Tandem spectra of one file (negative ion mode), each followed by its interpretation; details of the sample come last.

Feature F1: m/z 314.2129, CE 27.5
strong (>30%): 122.0975 [C8H12N- loss of C12H16O2] 296.2014 [C20H26NO- loss of H2O] 314.2128 [C20H28NO2- (precursor)]
medium (5-30%): 160.0769 [C10H10NO- loss of C10H18O]
weak (<5%): 148.0770 [C9H10NO- loss of C11H18O]
Ion formula C20H28NO2-; adduct and structure open.
Possible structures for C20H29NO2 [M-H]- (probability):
  C=C1C2CCC3(CCC4C5(C)CCCC4(C=NC5O)C3C2)C1O (in silico): 8%
  Cc1cc(C)c(C(=O)OCC2CCCN3CCCCC23)c(C)c1: 5%
  O=C(O)CCCCCCCCCCCc1c[nH]c2ccccc12 (in silico): 4%
  none of these: 83%

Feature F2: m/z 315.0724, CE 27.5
strong (>30%): 108.0217 [C6H4O2-•] 109.0295 [C6H5O2-] 152.0115 [C7H4O4-•] 153.0194 [C7H5O4- loss of C6H10O5] 315.0726 [C13H15O9- (precursor)]
C13H15O9-; most likely C13H16O9 as [M-H]-. No structure assigned.
Possible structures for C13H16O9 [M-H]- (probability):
  gentisic acid 5-O-beta-glucoside, O=C(O)c1cc(OC2OC(CO)C(O)C(O)C2O)ccc1O: 15%
  Protocatechuic acid 4-O-beta-glucoside, O=C(O)c1ccc(OC2OC(CO)C(O)C(O)C2O)c(O)c1: 4%
  2,3-dihydroxybenzoic acid 3-O-glucoside, O=C(O)c1cccc(OC2OC(CO)C(O)C(O)C2O)c1O: 3%
  2,5-dihydroxybenzoic acid 2-O-glucoside, O=C(O)c1cc(O)ccc1OC1OC(CO)C(O)C(O)C1O: 3%
  none of these: 75%

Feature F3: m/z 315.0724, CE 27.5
strong (>30%): 108.0217 [C6H4O2-•] 109.0294 [C6H5O2-] 152.0115 [C7H4O4-•] 153.0193 [C7H5O4- loss of C6H10O5] 315.0725 [C13H15O9- (precursor)]
C13H15O9-; most likely C13H16O9 as [M-H]-. No structure assigned.
Possible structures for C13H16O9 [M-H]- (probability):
  gentisic acid 5-O-beta-glucoside, O=C(O)c1cc(OC2OC(CO)C(O)C(O)C2O)ccc1O: 15%
  Protocatechuic acid 4-O-beta-glucoside, O=C(O)c1ccc(OC2OC(CO)C(O)C(O)C2O)c(O)c1: 4%
  2,3-dihydroxybenzoic acid 3-O-glucoside, O=C(O)c1cccc(OC2OC(CO)C(O)C(O)C2O)c1O: 3%
  2,5-dihydroxybenzoic acid 2-O-glucoside, O=C(O)c1cc(O)ccc1OC1OC(CO)C(O)C(O)C1O: 3%
  none of these: 75%

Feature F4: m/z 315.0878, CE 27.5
strong (>30%): 229.0506 [C13H9O4- loss of C4H6O2] 285.0408 [C15H9O6- loss of C2H6] 300.0641 [C16H12O6-•] 315.0878 [C17H15O6- (precursor)]
medium (5-30%): 137.0242 198.0318 213.0557 214.0269 241.0512 [C14H9O4- loss of C3H6O2] 242.0219 243.0655 [C14H11O4- loss of C3H4O2] 257.0462 [C14H9O5- loss of C3H6O]
weak (<5%): 225.0192 272.0688
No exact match. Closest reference: 3,7-Dimethylquercetin, COc1cc(O)c2c(=O)c(OC)c(-c3ccc(O)c(O)c3)oc2c1 ([M-H]- 329.0667), shifted by -13.9793 (+H2 -O). Formula C17H16O6, [M-H]-. The formula is firmer than the structure.

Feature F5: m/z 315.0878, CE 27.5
strong (>30%): 145.0659 [C10H9O- loss of C7H6O5] 151.0038 253.0871 [C16H13O3- loss of CH2O3] 255.0667 [C15H11O4- loss of C2H4O2]
medium (5-30%): 79.0189 [C5H3O-] 123.0453 [C7H7O2- loss of C10H8O4] 138.0322 [C7H6O3-•] 171.0452 [C11H7O2- loss of C6H8O4] 183.0816 [C13H11O- loss of C4H4O5] 215.0716 [C13H11O3- loss of C4H4O3] 225.0922 [C15H13O2- loss of C2H2O4] 235.0762 [C16H11O2- loss of CH4O4] 238.0636 [C15H10O3-•] 315.0889 [C17H15O6- (precursor)]
Ion formula C17H15O6-; adduct and structure open.

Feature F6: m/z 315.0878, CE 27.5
strong (>30%): 197.1185 215.0716 [C13H11O3- loss of C4H4O3] 255.0664 [C15H11O4- loss of C2H4O2] 315.0880 [C17H15O6- (precursor)]
medium (5-30%): 79.0190 [C5H3O-] 85.0294 [C4H5O2-] 87.0086 [C3H3O3-] 145.0661 [C10H9O- loss of C7H6O5] 147.0454 [C9H7O2- loss of C8H8O4] 151.0037 167.0349 [C8H7O4- loss of C9H8O2] 171.0453 [C11H7O2- loss of C6H8O4] 172.0529 173.0607 [C11H9O2- loss of C6H6O4]
Ion formula C17H15O6-; adduct and structure open.

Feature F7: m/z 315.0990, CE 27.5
strong (>30%): 111.0087 [C5H3O3-] 203.0828 [C11H11N2O2- loss of C5H4O3] 315.0992 [C16H15N2O5- (precursor)]
medium (5-30%): 74.0246 [C2H4NO2-] 84.0453 110.0247 [C5H4NO2-] 116.0504 [C8H6N- loss of C8H9NO5] 142.0660 [C10H8N- loss of C6H7NO5] 159.0927 [C10H11N2- loss of C6H4O5] 227.1193
weak (<5%): 72.0090 153.0559 168.0303 [C7H6NO4- loss of C9H9NO] 271.1091
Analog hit: Golotimod | NC(CCC(=O)NC(Cc1c[nH]c2ccccc12)C(=O)O)C(=O)O | [M-H]- | delta -17.0265 | -H3N. Ion formula C16H15N2O5-. Treat the relationship as a lead only.

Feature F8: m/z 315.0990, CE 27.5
strong (>30%): 271.1091 [C15H15N2O3- loss of CO2]
medium (5-30%): 108.0454 [C6H6NO-] 136.0768 [C8H10NO- loss of C8H5NO4] 162.0561 [C9H8NO2- loss of C7H7NO3] 197.1186 253.0988 [C15H13N2O2- loss of CH2O3] 315.0981 [C16H15N2O5- (precursor)]
weak (<5%): 115.0400 [C5H7O3-] 243.1134 256.0852
Level 4: C16H16N2O5 | [M-H]-.

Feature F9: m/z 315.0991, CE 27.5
strong (>30%): 111.0088 [C5H3O3-] 203.0828 [C11H11N2O2- loss of C5H4O3] 315.0991 [C16H15N2O5- (precursor)]
medium (5-30%): 74.0247 [C2H4NO2-] 84.0454 110.0247 [C5H4NO2-] 116.0505 [C8H6N- loss of C8H9NO5] 142.0662 [C10H8N- loss of C6H7NO5] 159.0928 [C10H11N2- loss of C6H4O5]
weak (<5%): 72.0091 227.1182 271.1085
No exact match. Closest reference: Golotimod, NC(CCC(=O)NC(Cc1c[nH]c2ccccc12)C(=O)O)C(=O)O ([M-H]- 332.1252), shifted by -17.0265 (-H3N). That gives C16H15N2O5-. Treat the relationship as a lead only.

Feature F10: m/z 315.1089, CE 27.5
strong (>30%): 59.0138 [C2H3O2-] 89.0243 [C3H5O3-] 135.0453 [C8H7O2- loss of C6H12O6] 315.1088 [C14H19O8- (precursor)]
medium (5-30%): 71.0138 [C3H3O2-] 85.0294 [C4H5O2-] 101.0243 [C4H5O3-] 113.0245 [C5H5O3-] 119.0349 [C4H7O4- loss of C10H12O4] 153.0556 [C8H9O3- loss of C6H10O5]
weak (<5%): 123.0449
Neutral formula C14H20O8 ([M-H]-); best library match Hydroxytyrosol 1-O-glucoside, SMILES OCC1OC(OCCc2ccc(O)c(O)c2)C(O)C(O)C1O. Regioisomers cannot be ruled out by MS2.

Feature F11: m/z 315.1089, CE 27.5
strong (>30%): 59.0138 [C2H3O2-] 89.0243 [C3H5O3-] 135.0452 [C8H7O2- loss of C6H12O6] 315.1089 [C14H19O8- (precursor)]
medium (5-30%): 71.0138 [C3H3O2-] 101.0244 [C4H5O3-] 113.0243 [C5H5O3-] 119.0350 [C4H7O4- loss of C10H12O4]
weak (<5%): 85.0293 [C4H5O2-] 95.0137 [C5H3O2-] 153.0557 [C8H9O3- loss of C6H10O5] 210.9984
Putatively Hydroxytyrosol 1-O-glucoside (C14H20O8, [M-H]-): OCC1OC(OCCc2ccc(O)c(O)c2)C(O)C(O)C1O Stereochemistry is not determined.

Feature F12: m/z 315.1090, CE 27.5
strong (>30%): 59.0138 [C2H3O2-] 71.0138 [C3H3O2-] 89.0244 [C3H5O3-] 153.0557 [C8H9O3- loss of C6H10O5] 315.1089 [C14H19O8- (precursor)]
medium (5-30%): 75.0087 [C2H3O3-] 85.0295 [C4H5O2-] 101.0244 [C4H5O3-] 109.0297 [C6H5O2-] 113.0243 [C5H5O3-] 119.0349 [C4H7O4- loss of C10H12O4] 138.0320 [C7H6O3-•] 153.0195 [C7H5O4- loss of C7H14O4] 195.0658 [C10H11O4- loss of C4H8O4]
C14H19O8-; most likely C14H20O8 as [M-H]-. No structure assigned.

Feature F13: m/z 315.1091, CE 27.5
strong (>30%): 59.0138 [C2H3O2-]
medium (5-30%): 71.0137 [C3H3O2-] 85.0294 [C4H5O2-] 93.0345 [C6H5O-] 101.0244 [C4H5O3-] 113.0246 [C5H5O3-] 161.0455 [C6H9O5- loss of C8H10O3]
weak (<5%): 73.0293 [C3H5O2-]
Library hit: phenylglucoside; C12H16O6; [M+CH3COO]-; O1C(CO)C(O)C(O)C(O)C1Oc1ccccc1. Isomers are not excluded.

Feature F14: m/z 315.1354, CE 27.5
strong (>30%): 116.0506 [C8H6N- loss of C9H13NO4] 128.0717 [C6H10NO2- loss of C11H9NO2] 271.1454 [C16H19N2O2- loss of CO2]
medium (5-30%): 142.0874 [C7H12NO2- loss of C10H7NO2] 154.0871 [C8H12NO2- loss of C9H7NO2] 157.0767 [C10H9N2- loss of C7H10O4] 315.1356 [C17H19N2O4- (precursor)]
weak (<5%): 59.0137 [C2H3O2-] 153.0555 [C8H9O3- loss of C9H10N2O] 232.9756
C17H19N2O4-; most likely C17H20N2O4 as [M-H]-. No structure assigned.

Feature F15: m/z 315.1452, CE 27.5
strong (>30%): 75.0087 [C2H3O3-] 315.1454 [C15H23O7- (precursor)]
medium (5-30%): 72.9930 [C2HO3-]
C15H23O7-; most likely C15H24O7 as [M-H]-. No structure assigned.

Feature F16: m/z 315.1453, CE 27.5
strong (>30%): 155.1078 [C9H15O2- loss of C6H8O5] 199.0977 [C10H15O4- loss of C5H8O3]
medium (5-30%): 137.0975 [C9H13O- loss of C6H10O6] 315.1447 [C15H23O7- (precursor)]
Best formula C15H24O7 as [M-H]-; not identified further.

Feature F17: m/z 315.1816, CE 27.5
strong (>30%): 59.0138 [C2H3O2-] 71.0138 [C3H3O2-] 85.0296 [C4H5O2-] 101.0244 [C4H5O3-] 157.0869 [C8H13O3- loss of C8H14O3] 199.1337 [C11H19O3- loss of C5H8O3] 239.1654 [C14H23O3- loss of C2H4O3] 251.1650 [C15H23O3- loss of CH2O2 + H2O] 315.1816 [C16H27O6- (precursor)]
medium (5-30%): 57.0345 [C3H5O-] 73.0294 [C3H5O2-] 113.0245 [C5H5O3-] 139.1130 [C9H15O- loss of C7H12O5] 197.1189 [C11H17O3- loss of C5H10O3]
Ion formula C16H27O6-; adduct and structure open.

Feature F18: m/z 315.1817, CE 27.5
strong (>30%): 111.0815 [C7H11O-] 125.0972 [C8H13O- loss of C8H14O5] 315.1819 [C16H27O6- (precursor)]
medium (5-30%): 145.0872 [C7H13O3- loss of C9H14O3] 159.1025 [C8H15O3- loss of C8H12O3] 173.0817 [C8H13O4- loss of C8H14O2] 187.0977 [C9H15O4- loss of C7H12O2] 253.1818 [C15H25O3- loss of CH2O3] 297.1711 [C16H25O5- loss of H2O]
weak (<5%): 83.0503 [C5H7O-] 97.0658 [C6H9O-]
C16H27O6-; most likely C16H28O6 as [M-H]-. No structure assigned.
Possible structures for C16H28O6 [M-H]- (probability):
  O=C(O)CCCCCC1COOC2(CCCCCC2)OOC1: 7%
  O=C(O)CCCCCCCC(=O)OCCCCCCC(=O)O (in silico): 5%
  none of these: 88%

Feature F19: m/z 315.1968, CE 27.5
strong (>30%): 71.0502 [C4H7O-] 271.2064 [C19H27O- loss of CO2] 315.1972 [C20H27O3- (precursor)]
medium (5-30%): 59.0139 [C2H3O2-] 97.0658 [C6H9O-] 123.0814 [C8H11O- loss of C12H16O2] 133.1024 [C10H13- loss of C10H14O3] 149.0970 [C10H13O- loss of C10H14O2] 187.1497 [C14H19- loss of C6H8O3]
weak (<5%): 69.9468 129.9425 259.1705 [C17H23O2- loss of C3H4O]
C20H27O3-; most likely C20H28O3 as [M-H]-. No structure assigned.

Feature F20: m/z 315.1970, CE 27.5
strong (>30%): 315.1969 [C20H27O3- (precursor)]
medium (5-30%): 119.0863 [C9H11- loss of C11H16O3] 271.2078 [C19H27O- loss of CO2]
weak (<5%): 65.9874 79.0553 [C6H7-] 105.0706 [C8H9-] 108.8768 131.0869 [C10H11- loss of C10H16O3] 137.0973 [C9H13O- loss of C11H14O2] 250.8676 253.1962 [C19H25- loss of CH2O3]
C20H27O3-; most likely C20H28O3 as [M-H]-. No structure assigned.
Possible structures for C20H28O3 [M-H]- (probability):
  5,6-epoxyretinoate, CC(C=CC12OC1(C)CCCC2(C)C)=CC=CC(C)=CC(=O)O: 36%
  hydroxyretinoate, CC(C=CC1=C(C)C(O)CCC1(C)C)=CC=CC(C)=CC(=O)O: 23%
  CC(C=CC=C(C)C1C=C2C(C)(C)CCCC2(C)O1)=CC(=O)O: 18%
  18-hydroxyretinoate, CC(C=CC1=C(CO)CCCC1(C)C)=CC=CC(C)=CC(=O)O: 6%
  CC(C=CC1=C(C)CC(O)CC1(C)C)=CC=CC(C)=CC(=O)O: 3%
  none of these: 14%

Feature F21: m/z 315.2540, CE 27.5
strong (>30%): 315.2542 [C18H35O4- (precursor)]
medium (5-30%): 297.2440 [C18H33O3- loss of H2O] 313.2388
weak (<5%): 90.0428 127.1126 [C8H15O- loss of C10H20O3] 138.0296 141.1285 [C9H17O- loss of C9H18O3] 155.1073 [C9H15O2- loss of C9H20O2] 171.1025 [C9H15O3- loss of C9H20O] 171.1384 [C10H19O2- loss of C8H16O2] 201.1136 [C10H17O4- loss of C8H18] 229.7742 279.2330 [C18H31O2- loss of 2 H2O] 293.2236
C18H36O4, seen as [M-H]-. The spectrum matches 9,10-Dihydroxystearic acid, CCCCCCCCC(O)C(O)CCCCCCCC(=O)O (MSI level 2). Chain isomers are possible.

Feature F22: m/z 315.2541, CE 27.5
strong (>30%): 315.2542 [C18H35O4- (precursor)]
medium (5-30%): 72.9930 [C2HO3-] 75.0086 [C2H3O3-]
weak (<5%): 74.1026 79.0669 103.0839 120.9699 239.2381 [C16H31O- loss of C2H4O3] 276.8748
Ion formula C18H35O4-; adduct and structure open.
Possible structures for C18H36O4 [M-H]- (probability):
  2,3-Dihydroxyoctadecanoic acid, CCCCCCCCCCCCCCCC(O)C(O)C(=O)O: 20%
  2-(2-hydroxyhexadecoxy)acetic acid, CCCCCCCCCCCCCCC(O)COCC(=O)O: 4%
  hexyl 2,3-dihydroxydodecanoate, CCCCCCCCCC(O)C(O)C(=O)OCCCCCC: 3%
  none of these: 73%

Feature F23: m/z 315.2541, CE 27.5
strong (>30%): 315.2544 [C18H35O4- (precursor)]
medium (5-30%): 297.2435 [C18H33O3- loss of H2O] 313.2388
weak (<5%): 59.0138 [C2H3O2-] 78.9588 113.0972 [C7H13O-] 152.9958 153.0559 155.1440 [C10H19O- loss of C8H16O3] 199.1336 [C11H19O3- loss of C7H16O] 229.1443 [C12H21O4- loss of C6H14] 241.0120 279.2333 [C18H31O2- loss of 2 H2O] 295.2285
C18H35O4-; most likely C18H36O4 as [M-H]-. No structure assigned. Class: Fatty Acyls.
Possible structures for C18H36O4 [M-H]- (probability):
  11,12-dihydroxyoctadecanoic acid, CCCCCCC(O)C(O)CCCCCCCCCC(=O)O: 37%
  11,14-dihydroxyoctadecanoic acid, CCCCC(O)CCC(O)CCCCCCCCCC(=O)O: 4%
  none of these: 59%

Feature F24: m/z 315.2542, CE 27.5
strong (>30%): 315.2543 [C18H35O4- (precursor)]
medium (5-30%): 297.2437 [C18H33O3- loss of H2O] 313.2388
weak (<5%): 102.8504 127.1127 [C8H15O- loss of C10H20O3] 141.1284 [C9H17O- loss of C9H18O3] 143.1076 155.1077 [C9H15O2- loss of C9H20O2] 171.1028 [C9H15O3- loss of C9H20O] 171.1385 [C10H19O2- loss of C8H16O2] 201.1134 [C10H17O4- loss of C8H18] 279.2328 [C18H31O2- loss of 2 H2O]
9,10-Dihydroxystearic acid, C18H36O4, [M-H]-, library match (level 2). SMILES CCCCCCCCC(O)C(O)CCCCCCCC(=O)O In shorthand, FA 18:0;O2. The spectrum does not place double bonds or branches.

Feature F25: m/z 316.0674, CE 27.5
strong (>30%): 154.0146 [C6H4NO4- loss of C6H10O5]
medium (5-30%): 316.0676 [C12H14NO9- (precursor)]
weak (<5%): 124.0164
C12H14NO9-; most likely C12H15NO9 as [M-H]-. No structure assigned.
Possible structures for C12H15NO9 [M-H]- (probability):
  O=[N+]([O-])c1ccc(O)c(OC2OC(CO)C(O)C(O)C2O)c1 (in silico): 7%
  O=[N+]([O-])c1ccc(OC2OC(CO)C(O)C(O)C2O)c(O)c1 (in silico): 6%
  none of these: 87%

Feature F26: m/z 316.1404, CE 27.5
strong (>30%): 225.1497 [C13H21O3- loss of CHNO4] 269.1396
medium (5-30%): 218.1186 [C13H16NO2- loss of CH6O5] 236.1295 [C13H18NO3- loss of CH4O4] 254.1400 [C13H20NO4- loss of CH2O3] 316.1398 [C14H22NO7- (precursor)]
weak (<5%): 125.0971 298.1443
Best formula C14H23NO7 as [M-H]-; not identified further.

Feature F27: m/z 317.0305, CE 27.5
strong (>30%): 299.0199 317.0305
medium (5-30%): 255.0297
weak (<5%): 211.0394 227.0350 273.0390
C15H9O8-; most likely C15H10O8 as [M-H]-. No structure assigned.
Possible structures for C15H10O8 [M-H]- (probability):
  Gossypetin, O=c1c(O)c(-c2ccc(O)c(O)c2)oc2c(O)c(O)cc(O)c12: 18%
  none of these: 82%

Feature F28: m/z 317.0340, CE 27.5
strong (>30%): 155.0173 [C7H7O2S- loss of C5H6O6] 229.0177 [C9H9O5S- loss of C3H4O3] 317.0338 [C12H13O8S- (precursor)]
medium (5-30%): 72.9930 [C2HO3-] 151.0396 [C8H7O3- loss of C4H6O5S] 167.0175 [C8H7O2S- loss of C4H6O6] 211.0072 [C9H7O4S- loss of C3H6O4]
weak (<5%): 121.0294 [C7H5O2- loss of C5H8O6S]
Formula C12H14O8S ([M-H]-), rings plus double bonds: 6. No structure assigned.

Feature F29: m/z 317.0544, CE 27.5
strong (>30%): 317.0549 [C9H17O10S- (precursor)]
medium (5-30%): 80.9651 [HO3S-] 94.9807 [CH3O3S-] 164.9862 [C4H5O5S- loss of C5H12O5] 225.0076 [C6H9O7S- loss of C3H8O3]
weak (<5%): 71.0138 [C3H3O2-] 78.9857 [CH3O2S-] 79.9575 85.0294 [C4H5O2-] 125.0243 [C6H5O3- loss of C3H12O7S] 134.9760 [C3H3O4S- loss of C6H14O6] 148.9914 [C4H5O4S- loss of C5H12O6] 152.9858 [C3H5O5S- loss of C6H12O5] 206.9967 [C6H7O6S- loss of C3H10O4]
C9H17O10S-; most likely C9H18O10S as [M-H]-. No structure assigned.
Possible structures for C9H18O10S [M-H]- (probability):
  O=S(=O)(O)CC1OC(OCC(O)CO)C(O)C(O)C1O: 44%
  O=S(=O)(O)CC1OC(OC(CO)CO)C(O)C(O)C1O: 19%
  none of these: 37%

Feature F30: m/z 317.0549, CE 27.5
strong (>30%): 317.0550 [C9H17O10S- (precursor)]
medium (5-30%): 80.9651 [HO3S-] 94.9809 [CH3O3S-] 152.9863 [C3H5O5S- loss of C6H12O5] 164.9863 [C4H5O5S- loss of C5H12O5] 225.0078 [C6H9O7S- loss of C3H8O3]
weak (<5%): 59.0138 [C2H3O2-] 71.0138 [C3H3O2-] 79.9574 101.0245 [C4H5O3-] 125.0245 [C6H5O3- loss of C3H12O7S] 134.9760 [C3H3O4S- loss of C6H14O6] 148.9914 [C4H5O4S- loss of C5H12O6] 206.9969 [C6H7O6S- loss of C3H10O4]
Ion formula C9H17O10S-; adduct and structure open.

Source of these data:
Source given for the study: Coptis chinensis
Mass spectrometer: Q Exactive
Dataset: Reference metabolome of Coptis chinensis, several tissues, redundant spectra removed
